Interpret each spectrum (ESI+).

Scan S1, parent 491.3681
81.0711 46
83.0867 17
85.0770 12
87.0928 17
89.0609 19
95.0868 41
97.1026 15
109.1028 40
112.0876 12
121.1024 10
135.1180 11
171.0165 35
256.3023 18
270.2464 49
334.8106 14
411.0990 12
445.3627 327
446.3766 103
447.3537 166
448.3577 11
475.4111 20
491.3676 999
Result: No annotation. Eluted at 9.4 min.

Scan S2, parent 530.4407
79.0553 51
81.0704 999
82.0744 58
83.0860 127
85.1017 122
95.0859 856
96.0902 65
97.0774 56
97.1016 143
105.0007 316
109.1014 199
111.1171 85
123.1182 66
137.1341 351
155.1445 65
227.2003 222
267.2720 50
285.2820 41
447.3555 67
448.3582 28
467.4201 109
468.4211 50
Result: Likely formula C30H56O6 ([M+NH4]+, ion C30H60NO6+). Estimated probability 0.94. Eluted at 9.9 min.

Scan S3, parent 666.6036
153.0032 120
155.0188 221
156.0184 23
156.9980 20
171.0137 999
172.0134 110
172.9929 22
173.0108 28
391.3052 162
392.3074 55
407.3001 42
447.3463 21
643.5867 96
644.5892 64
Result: No confident match or formula. Eluted at 8.8 min.

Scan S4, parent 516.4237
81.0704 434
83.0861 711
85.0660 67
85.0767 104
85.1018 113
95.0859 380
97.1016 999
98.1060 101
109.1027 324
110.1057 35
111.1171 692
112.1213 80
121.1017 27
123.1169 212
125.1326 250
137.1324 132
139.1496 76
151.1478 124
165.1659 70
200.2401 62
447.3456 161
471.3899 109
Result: Fragment formulas: 111.1171 C8H15+, 97.1016 C7H13+, 83.0861 C6H11+. Likely formula C29H54O6 ([M+NH4]+, ion C29H58NO6+). Estimated probability 0.95. Eluted at 9.5 min.

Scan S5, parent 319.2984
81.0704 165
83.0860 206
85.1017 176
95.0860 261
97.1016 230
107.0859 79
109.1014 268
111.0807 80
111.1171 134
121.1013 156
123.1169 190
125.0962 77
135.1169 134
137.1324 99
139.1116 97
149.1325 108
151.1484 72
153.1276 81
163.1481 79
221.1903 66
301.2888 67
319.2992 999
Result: Best ion formula, uncertain: C22H39O+. Another ion of the same compound would help confirm this. Estimated probability 0.74. Eluted at 9.0 min.

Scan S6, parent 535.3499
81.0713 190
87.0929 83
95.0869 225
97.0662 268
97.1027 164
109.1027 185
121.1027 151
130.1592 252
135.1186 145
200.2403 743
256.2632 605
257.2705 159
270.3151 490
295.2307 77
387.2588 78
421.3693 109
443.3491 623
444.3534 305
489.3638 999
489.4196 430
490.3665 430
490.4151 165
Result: No annotation. Eluted at 9.0 min.

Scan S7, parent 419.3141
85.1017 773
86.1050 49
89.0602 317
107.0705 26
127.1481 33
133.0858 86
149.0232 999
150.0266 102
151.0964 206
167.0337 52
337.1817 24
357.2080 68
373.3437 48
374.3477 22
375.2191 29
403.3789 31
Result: Likely formula C26H42O4 ([M+H]+, ion C26H43O4+). Estimated probability 0.96. Eluted at 9.4 min.
Structure candidates for C26H42O4 [M+H]+, most likely first: Diisononyl phthalate, CC(C)CCCCCCOC(=O)c1ccccc1C(=O)OCCCCCCC(C)C, p=36%; something else, p=64%

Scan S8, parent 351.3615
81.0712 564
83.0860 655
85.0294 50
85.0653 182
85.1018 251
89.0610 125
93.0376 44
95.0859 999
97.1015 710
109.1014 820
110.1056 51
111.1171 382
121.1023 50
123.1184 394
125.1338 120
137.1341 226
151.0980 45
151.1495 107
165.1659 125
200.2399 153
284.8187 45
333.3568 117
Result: The ion is C24H47O+. Estimated probability 0.97. Eluted at 9.5 min.

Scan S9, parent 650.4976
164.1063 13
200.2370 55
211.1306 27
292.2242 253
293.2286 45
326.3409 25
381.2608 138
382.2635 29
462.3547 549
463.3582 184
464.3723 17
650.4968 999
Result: Likely formula C36H69NO7 ([M+Na]+, ion C36H69NNaO7+). Estimated probability 0.94. Eluted at 9.1 min.

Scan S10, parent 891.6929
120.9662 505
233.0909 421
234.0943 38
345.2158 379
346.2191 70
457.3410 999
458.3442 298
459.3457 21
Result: The ion is C48H102NaO8P2+. Estimated probability 0.99. Eluted at 9.7 min.

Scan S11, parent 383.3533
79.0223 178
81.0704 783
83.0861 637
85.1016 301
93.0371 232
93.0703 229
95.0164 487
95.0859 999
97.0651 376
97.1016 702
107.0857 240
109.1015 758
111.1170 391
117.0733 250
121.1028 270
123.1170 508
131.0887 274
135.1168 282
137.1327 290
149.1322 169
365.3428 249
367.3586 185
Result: C24H47O3+ fits the precursor and fragments; [M+H]+ of C24H46O3. Structure not assigned. Eluted at 8.8 min.

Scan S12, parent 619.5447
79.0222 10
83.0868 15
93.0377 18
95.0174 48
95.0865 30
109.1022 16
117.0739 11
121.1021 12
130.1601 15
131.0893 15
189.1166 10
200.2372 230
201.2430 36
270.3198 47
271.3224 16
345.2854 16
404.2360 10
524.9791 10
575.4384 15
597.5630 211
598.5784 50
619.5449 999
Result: Unassigned. Eluted at 9.0 min.

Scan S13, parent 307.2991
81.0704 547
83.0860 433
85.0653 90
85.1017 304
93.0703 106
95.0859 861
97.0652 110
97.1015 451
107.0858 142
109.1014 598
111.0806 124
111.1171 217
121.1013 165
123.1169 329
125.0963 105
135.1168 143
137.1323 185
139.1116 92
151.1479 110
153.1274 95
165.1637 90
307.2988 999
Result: Assigned ions: 109.1014 C8H13+, 95.0859 C7H11+, 81.0704 C6H9+. The ion is C21H39O+. Estimated probability 0.99. Eluted at 8.9 min.

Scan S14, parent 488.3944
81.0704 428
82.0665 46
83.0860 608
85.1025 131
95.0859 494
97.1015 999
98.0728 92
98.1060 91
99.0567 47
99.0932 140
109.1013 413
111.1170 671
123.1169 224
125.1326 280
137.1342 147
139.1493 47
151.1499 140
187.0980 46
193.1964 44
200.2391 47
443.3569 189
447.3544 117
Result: Fragment formulas: 111.1170 C8H15+, 109.1013 C8H13+, 97.1015 C7H13+, 95.0859 C7H11+, 83.0860 C6H11+, 81.0704 C6H9+. Likely formula C27H50O6 ([M+NH4]+, ion C27H54NO6+). Estimated probability 0.94. Eluted at 9.1 min.

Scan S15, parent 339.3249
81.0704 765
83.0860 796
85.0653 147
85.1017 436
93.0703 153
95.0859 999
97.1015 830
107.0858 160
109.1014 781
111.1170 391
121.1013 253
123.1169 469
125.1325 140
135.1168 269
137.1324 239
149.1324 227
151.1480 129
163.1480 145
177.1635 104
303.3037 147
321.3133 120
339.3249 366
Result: The ion is C22H43O2+. Estimated probability 0.98. Eluted at 8.9 min.

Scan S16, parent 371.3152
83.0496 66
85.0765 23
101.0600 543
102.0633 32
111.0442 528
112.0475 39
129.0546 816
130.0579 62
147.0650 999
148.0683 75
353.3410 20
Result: [M+H]+ of C22H42O4. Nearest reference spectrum Di(2-ethylhexyl) adipate, CCCCC(CC)COC(=O)CCCCC(=O)OCC(CC)CCCC; the fit is partial, so an isomer is as likely. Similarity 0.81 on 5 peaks. Eluted at 9.1 min.

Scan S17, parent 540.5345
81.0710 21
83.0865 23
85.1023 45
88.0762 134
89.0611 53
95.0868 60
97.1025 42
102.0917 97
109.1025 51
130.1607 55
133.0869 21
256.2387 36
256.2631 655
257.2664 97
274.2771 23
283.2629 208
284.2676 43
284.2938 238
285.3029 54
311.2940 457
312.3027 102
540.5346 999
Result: Assigned ions: 311.2940 C20H39O2+, 283.2629 C18H35O2+, 256.2631 C16H34NO+. The ion is C34H70NO3+. Estimated probability 0.99. Eluted at 10.4 min.

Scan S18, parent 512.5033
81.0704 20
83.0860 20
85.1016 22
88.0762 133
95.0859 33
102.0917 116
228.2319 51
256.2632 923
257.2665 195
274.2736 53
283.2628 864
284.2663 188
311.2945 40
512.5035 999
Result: Main product ions: 283.2628 C18H35O2+, 256.2632 C16H34NO+. The ion is C32H66NO3+. Estimated probability 0.99. Eluted at 9.0 min.

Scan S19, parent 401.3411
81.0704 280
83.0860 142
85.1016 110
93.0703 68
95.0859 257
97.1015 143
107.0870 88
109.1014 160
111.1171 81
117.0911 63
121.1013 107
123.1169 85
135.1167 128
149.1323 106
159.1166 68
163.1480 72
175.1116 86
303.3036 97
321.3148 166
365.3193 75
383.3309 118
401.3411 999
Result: Main product ions: 321.3148 C22H41O+, 95.0859 C7H11+, 81.0704 C6H9+. The ion is C27H45O2+. Estimated probability 1.00. Eluted at 8.9 min.

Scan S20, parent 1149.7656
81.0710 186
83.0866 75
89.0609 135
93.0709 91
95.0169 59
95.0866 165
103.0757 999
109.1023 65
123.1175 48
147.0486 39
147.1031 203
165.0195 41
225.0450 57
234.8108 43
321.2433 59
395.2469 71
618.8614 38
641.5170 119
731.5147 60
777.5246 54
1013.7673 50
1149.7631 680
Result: Unassigned. Eluted at 10.1 min.

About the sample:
Mass spectrometer: Q Exactive
Study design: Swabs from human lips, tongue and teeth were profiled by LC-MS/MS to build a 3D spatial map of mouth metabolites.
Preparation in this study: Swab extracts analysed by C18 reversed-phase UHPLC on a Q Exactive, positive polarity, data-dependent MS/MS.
Run type: standard
Method: C18 RP-UHPLC, Q Exactive, positive mode
Data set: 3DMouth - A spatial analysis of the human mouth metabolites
